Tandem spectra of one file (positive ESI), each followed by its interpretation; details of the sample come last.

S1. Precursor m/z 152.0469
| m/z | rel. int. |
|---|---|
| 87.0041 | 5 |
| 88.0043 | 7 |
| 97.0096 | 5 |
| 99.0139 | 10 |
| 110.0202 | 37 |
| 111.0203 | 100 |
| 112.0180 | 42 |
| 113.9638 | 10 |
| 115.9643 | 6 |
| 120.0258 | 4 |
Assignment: Unknown. Elutes at 6.1 min.

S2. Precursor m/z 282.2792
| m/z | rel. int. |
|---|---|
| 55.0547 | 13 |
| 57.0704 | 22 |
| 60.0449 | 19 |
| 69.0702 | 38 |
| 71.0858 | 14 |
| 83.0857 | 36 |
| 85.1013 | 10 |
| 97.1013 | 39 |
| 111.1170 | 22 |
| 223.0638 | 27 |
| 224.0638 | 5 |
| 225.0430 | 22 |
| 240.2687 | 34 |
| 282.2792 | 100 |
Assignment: Ion formula C18H36NO+; adduct and structure open. Elutes at 6.2 min.
Ranked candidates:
- N-[(E)-hexadec-2-enyl]acetamide, CCCCCCCCCCCCCC=CCNC(C)=O as [M+H]+ (0.43)
- N-[(2S,3R)-3-hydroxyhexadecan-2-yl]acetamide, CCCCCCCCCCCCCC(O)C(C)NC(C)=O as [M+H-H2O]+ (0.08)
- not listed (0.49)
Assigned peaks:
- m/z 55.0547 C4H7+
- m/z 57.0704 C4H9+
- m/z 60.0449 C2H6NO+
- m/z 69.0702 C5H9+
- m/z 71.0858 C5H11+
- m/z 83.0857 C6H11+ (C12H25NO lost)
- m/z 85.1013 C6H13+ (C12H23NO lost)
- m/z 97.1013 C7H13+ (C11H23NO lost)
- m/z 111.1170 C8H15+ (C10H21NO lost)
- m/z 240.2687 C16H34N+ (C2H2O lost)
- m/z 282.2792 C18H36NO+ precursor

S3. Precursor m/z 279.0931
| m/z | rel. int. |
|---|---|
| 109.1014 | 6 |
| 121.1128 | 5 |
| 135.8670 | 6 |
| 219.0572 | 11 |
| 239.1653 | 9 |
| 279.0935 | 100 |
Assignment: Unknown. Elutes at 6.2 min.

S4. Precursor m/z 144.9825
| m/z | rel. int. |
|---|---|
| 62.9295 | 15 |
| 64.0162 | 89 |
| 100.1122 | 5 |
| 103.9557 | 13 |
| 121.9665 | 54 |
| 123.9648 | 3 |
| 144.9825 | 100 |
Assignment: No confident match or formula. Elutes at 6.2 min.

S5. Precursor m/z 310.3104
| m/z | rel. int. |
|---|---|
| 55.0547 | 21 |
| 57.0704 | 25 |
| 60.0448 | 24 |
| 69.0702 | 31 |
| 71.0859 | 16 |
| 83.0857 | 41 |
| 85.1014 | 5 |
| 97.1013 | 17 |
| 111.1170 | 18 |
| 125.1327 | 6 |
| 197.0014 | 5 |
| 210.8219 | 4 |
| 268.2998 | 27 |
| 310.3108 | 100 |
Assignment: Ion formula C20H40NO+; adduct and structure open. Elutes at 6.2 min.
Ranked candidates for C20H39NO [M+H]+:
- N-[(Z)-octadec-9-enyl]acetamide, CCCCCCCCC=CCCCCCCCCNC(C)=O (0.30)
- not listed (0.70)
Assigned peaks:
- m/z 55.0547 C4H7+
- m/z 57.0704 C4H9+
- m/z 60.0448 C2H6NO+
- m/z 69.0702 C5H9+
- m/z 71.0859 C5H11+
- m/z 83.0857 C6H11+
- m/z 85.1014 C6H13+
- m/z 97.1013 C7H13+
- m/z 111.1170 C8H15+ (C12H25NO lost)
- m/z 125.1327 C9H17+ (C11H23NO lost)
- m/z 268.2998 C18H38N+ (C2H2O lost)
- m/z 310.3108 C20H40NO+ precursor

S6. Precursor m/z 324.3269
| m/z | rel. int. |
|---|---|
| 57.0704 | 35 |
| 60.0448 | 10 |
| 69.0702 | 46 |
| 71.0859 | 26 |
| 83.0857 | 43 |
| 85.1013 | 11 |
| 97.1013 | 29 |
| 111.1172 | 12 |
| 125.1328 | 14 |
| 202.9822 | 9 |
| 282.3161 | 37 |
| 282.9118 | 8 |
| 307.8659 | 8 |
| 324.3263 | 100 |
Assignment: Ion formula C21H42NO+; adduct and structure open. Elutes at 6.2 min.
Assigned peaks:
- m/z 57.0704 C4H9+
- m/z 60.0448 C2H6NO+
- m/z 69.0702 C5H9+
- m/z 71.0859 C5H11+
- m/z 83.0857 C6H11+
- m/z 85.1013 C6H13+
- m/z 97.1013 C7H13+
- m/z 111.1172 C8H15+
- m/z 125.1328 C9H17+ (C12H25NO lost)
- m/z 282.3161 C19H40N+ (C2H2O lost)
- m/z 324.3263 C21H42NO+ precursor

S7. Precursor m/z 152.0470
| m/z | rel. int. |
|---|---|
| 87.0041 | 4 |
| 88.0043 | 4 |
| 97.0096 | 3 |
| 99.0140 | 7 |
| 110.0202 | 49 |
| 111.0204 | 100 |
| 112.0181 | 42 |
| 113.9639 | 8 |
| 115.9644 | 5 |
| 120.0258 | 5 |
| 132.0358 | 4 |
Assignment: No annotation. Elutes at 6.3 min.

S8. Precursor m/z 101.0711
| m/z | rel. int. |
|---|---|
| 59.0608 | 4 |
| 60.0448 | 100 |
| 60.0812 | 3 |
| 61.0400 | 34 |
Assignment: Ion formula C4H9N2O+; adduct and structure open. Elutes at 6.3 min.
Assigned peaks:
- m/z 59.0608 C2H7N2+ (C2H2O lost)
- m/z 60.0448 C2H6NO+ (C2H3N lost)

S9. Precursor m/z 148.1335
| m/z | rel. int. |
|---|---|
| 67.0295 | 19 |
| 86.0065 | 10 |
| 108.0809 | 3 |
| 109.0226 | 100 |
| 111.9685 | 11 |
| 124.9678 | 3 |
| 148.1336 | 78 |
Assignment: Unknown. Elutes at 6.3 min.

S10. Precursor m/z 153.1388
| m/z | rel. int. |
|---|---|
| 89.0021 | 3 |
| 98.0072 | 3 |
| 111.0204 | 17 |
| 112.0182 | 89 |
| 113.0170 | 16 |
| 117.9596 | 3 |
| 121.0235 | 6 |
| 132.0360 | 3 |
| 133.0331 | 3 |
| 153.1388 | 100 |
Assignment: No confident match or formula. Elutes at 6.3 min.

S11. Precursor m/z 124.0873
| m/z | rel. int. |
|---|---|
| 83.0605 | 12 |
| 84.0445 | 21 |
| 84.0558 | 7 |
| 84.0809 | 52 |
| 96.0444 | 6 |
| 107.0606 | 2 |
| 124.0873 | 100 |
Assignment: Ion C6H10N3+, likely [M+H]+ of C6H9N3; structure open. Elutes at 6.3 min.
Ranked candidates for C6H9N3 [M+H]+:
- 2-amino-4,6-dimethylpyrimidine, Cc1cc(C)nc(N)n1 (0.44)
- 2,5-dimethylpyrimidin-4-amine, Cc1ncc(C)c(N)n1 (0.07)
- not listed (0.49)
Assigned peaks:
- m/z 83.0605 C4H7N2+ (C2H3N lost)
- m/z 84.0558 C3H6N3+ (C3H4 lost)
- m/z 84.0809 C5H10N+ (CN2 lost)
- m/z 124.0873 C6H10N3+ precursor

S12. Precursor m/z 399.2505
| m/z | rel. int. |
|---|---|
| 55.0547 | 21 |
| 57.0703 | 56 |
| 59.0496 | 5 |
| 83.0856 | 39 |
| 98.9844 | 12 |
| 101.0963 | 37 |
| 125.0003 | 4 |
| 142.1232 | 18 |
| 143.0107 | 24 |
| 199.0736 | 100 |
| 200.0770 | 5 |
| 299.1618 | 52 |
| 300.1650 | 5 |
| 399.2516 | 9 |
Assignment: Tri(butoxyethyl)phosphate, CCCCOCCOP(=O)(OCCOCCCC)OCCOCCCC; C18H39O7P, [M+H]+. No standard was run. Likely class: Organic phosphoric acids and derivatives. Elutes at 6.4 min.
Ranked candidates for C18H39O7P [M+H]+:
- Tri(butoxyethyl)phosphate, CCCCOCCOP(=O)(OCCOCCCC)OCCOCCCC (0.96)
- not listed (0.04)
Assigned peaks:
- m/z 55.0547 C4H7+
- m/z 57.0703 C4H9+ (piece *CCCC)
- m/z 59.0496 C3H7O+
- m/z 83.0856 C6H11+
- m/z 98.9844 H4O4P+
- m/z 101.0963 C6H13O+ (piece *CCOCCCC)
- m/z 125.0003 C2H6O4P+
- m/z 143.0107 C2H8O5P+
- m/z 199.0736 C6H16O5P+
- m/z 299.1618 C12H28O6P+ (piece *OP(=O)(OCCOCCCC)OCCOCCCC)
- m/z 399.2516 C18H40O7P+ precursor

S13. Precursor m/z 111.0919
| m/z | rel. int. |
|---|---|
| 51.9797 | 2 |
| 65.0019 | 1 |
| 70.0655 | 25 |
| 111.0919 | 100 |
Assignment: Ion formula C6H11N2+; adduct and structure open. Elutes at 6.5 min.
Assigned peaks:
- m/z 70.0655 C4H8N+ (C2H3N lost)
- m/z 111.0919 C6H11N2+ precursor

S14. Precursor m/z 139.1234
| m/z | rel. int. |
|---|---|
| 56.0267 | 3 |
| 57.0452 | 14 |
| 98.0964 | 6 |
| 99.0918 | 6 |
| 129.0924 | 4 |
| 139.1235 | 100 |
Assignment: Ion formula C8H15N2+; adduct and structure open. Elutes at 6.7 min.
Assigned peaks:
- m/z 57.0452 C2H5N2+ (C6H10 lost)
- m/z 98.0964 C6H12N+ (C2H3N lost)
- m/z 99.0918 C5H11N2+ (C3H4 lost)
- m/z 139.1235 C8H15N2+ precursor

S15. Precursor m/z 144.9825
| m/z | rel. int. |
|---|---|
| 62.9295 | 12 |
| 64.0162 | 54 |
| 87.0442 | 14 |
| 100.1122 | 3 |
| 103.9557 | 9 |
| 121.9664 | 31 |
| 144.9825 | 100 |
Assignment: Unknown. Elutes at 6.7 min.

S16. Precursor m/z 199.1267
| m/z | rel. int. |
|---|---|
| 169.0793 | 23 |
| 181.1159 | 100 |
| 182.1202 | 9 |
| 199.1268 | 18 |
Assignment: Unassigned. Elutes at 6.7 min.

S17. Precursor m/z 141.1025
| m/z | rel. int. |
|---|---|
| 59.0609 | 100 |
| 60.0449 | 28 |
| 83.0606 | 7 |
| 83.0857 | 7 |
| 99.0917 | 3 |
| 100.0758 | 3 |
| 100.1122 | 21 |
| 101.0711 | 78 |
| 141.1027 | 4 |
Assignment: Ion formula C7H13N2O+; adduct and structure open. Elutes at 6.8 min.
Assigned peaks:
- m/z 59.0609 C2H7N2+ (C5H6O lost)
- m/z 60.0449 C2H6NO+ (C5H7N lost)
- m/z 83.0606 C4H7N2+ (C3H6O lost)
- m/z 83.0857 C6H11+ (CH2N2O lost)
- m/z 101.0711 C4H9N2O+ (C3H4 lost)
- m/z 141.1027 C7H13N2O+ precursor

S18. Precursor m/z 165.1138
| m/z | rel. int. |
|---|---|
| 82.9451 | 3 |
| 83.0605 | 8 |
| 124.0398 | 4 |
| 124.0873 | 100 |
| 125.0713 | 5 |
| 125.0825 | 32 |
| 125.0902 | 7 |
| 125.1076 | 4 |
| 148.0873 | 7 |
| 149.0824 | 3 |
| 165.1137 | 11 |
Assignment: Ion formula C8H13N4+; adduct and structure open. Elutes at 6.9 min.
Assigned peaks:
- m/z 83.0605 C4H7N2+ (C4H6N2 lost)
- m/z 124.0873 C6H10N3+ (C2H3N lost)
- m/z 125.0825 C5H9N4+ (C3H4 lost)
- m/z 148.0873 C8H10N3+ (NH3 lost)
- m/z 165.1137 C8H13N4+ precursor

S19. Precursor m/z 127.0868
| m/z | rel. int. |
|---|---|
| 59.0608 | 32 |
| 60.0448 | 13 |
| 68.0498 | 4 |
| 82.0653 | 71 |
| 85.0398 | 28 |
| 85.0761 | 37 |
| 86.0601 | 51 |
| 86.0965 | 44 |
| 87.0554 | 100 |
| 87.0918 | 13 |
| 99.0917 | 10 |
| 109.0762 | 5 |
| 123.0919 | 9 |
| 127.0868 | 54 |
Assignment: Ion formula C6H11N2O+; adduct and structure open. Elutes at 6.9 min.
Assigned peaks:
- m/z 59.0608 C2H7N2+ (C4H4O lost)
- m/z 60.0448 C2H6NO+ (C4H5N lost)
- m/z 82.0653 C5H8N+ (CH3NO lost)
- m/z 85.0398 C3H5N2O+ (C3H6 lost)
- m/z 85.0761 C4H9N2+ (C2H2O lost)
- m/z 86.0601 C4H8NO+ (C2H3N lost)
- m/z 87.0554 C3H7N2O+ (C3H4 lost)
- m/z 99.0917 C5H11N2+ (CO lost)
- m/z 109.0762 C6H9N2+ (H2O lost)
- m/z 127.0868 C6H11N2O+ precursor

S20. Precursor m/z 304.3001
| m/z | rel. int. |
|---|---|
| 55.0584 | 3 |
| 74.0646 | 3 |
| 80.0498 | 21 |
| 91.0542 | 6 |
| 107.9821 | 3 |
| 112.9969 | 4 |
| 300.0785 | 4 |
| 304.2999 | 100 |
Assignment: Ion formula C21H38N+; adduct and structure open. Likely class: Pyridines and derivatives. Elutes at 6.9 min.
Assigned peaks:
- m/z 80.0498 C5H6N+
- m/z 91.0542 C7H7+
- m/z 304.2999 C21H38N+ precursor

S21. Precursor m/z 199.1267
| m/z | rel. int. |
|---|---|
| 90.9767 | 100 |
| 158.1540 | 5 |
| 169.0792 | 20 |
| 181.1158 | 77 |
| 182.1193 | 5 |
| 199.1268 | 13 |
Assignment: Not annotated. Elutes at 6.9 min.

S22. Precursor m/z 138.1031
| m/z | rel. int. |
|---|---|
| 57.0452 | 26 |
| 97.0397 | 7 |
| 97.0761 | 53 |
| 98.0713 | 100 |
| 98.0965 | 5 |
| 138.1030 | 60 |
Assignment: Ion formula C7H12N3+; adduct and structure open. Elutes at 6.9 min.
Assigned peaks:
- m/z 57.0452 C2H5N2+ (C5H7N lost)
- m/z 97.0761 C5H9N2+ (C2H3N lost)
- m/z 98.0713 C4H8N3+ (C3H4 lost)
- m/z 98.0965 C6H12N+ (CN2 lost)
- m/z 138.1030 C7H12N3+ precursor

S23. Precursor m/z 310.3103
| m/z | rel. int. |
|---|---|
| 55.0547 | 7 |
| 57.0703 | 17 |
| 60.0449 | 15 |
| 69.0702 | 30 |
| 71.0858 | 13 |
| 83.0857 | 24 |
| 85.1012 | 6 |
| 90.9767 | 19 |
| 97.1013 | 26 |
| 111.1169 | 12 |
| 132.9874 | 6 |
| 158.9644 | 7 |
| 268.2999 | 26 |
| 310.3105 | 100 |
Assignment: Ion formula C20H40NO+; adduct and structure open. Elutes at 6.9 min.
Ranked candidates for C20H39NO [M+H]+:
- N-[(Z)-octadec-9-enyl]acetamide, CCCCCCCCC=CCCCCCCCCNC(C)=O (0.30)
- not listed (0.70)
Assigned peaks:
- m/z 55.0547 C4H7+
- m/z 57.0703 C4H9+
- m/z 60.0449 C2H6NO+
- m/z 69.0702 C5H9+
- m/z 71.0858 C5H11+
- m/z 83.0857 C6H11+
- m/z 85.1012 C6H13+
- m/z 97.1013 C7H13+
- m/z 111.1169 C8H15+ (C12H25NO lost)
- m/z 268.2999 C18H38N+ (C2H2O lost)
- m/z 310.3105 C20H40NO+ precursor

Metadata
Organism: Staphylococcus aureus
Acquired on: Q Exactive
Preparation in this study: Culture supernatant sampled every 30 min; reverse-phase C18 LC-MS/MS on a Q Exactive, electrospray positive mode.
Material: culture supernatant
Medium: cation-adjusted Mueller-Hinton broth
Strain: USA300
Time: 150 min
Method: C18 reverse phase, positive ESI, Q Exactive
Study: U01 Staphylococcus Aureus USA300 Orbitrap Tandem MS
Tags: RPMI, CA-MHB, Exometabolomics
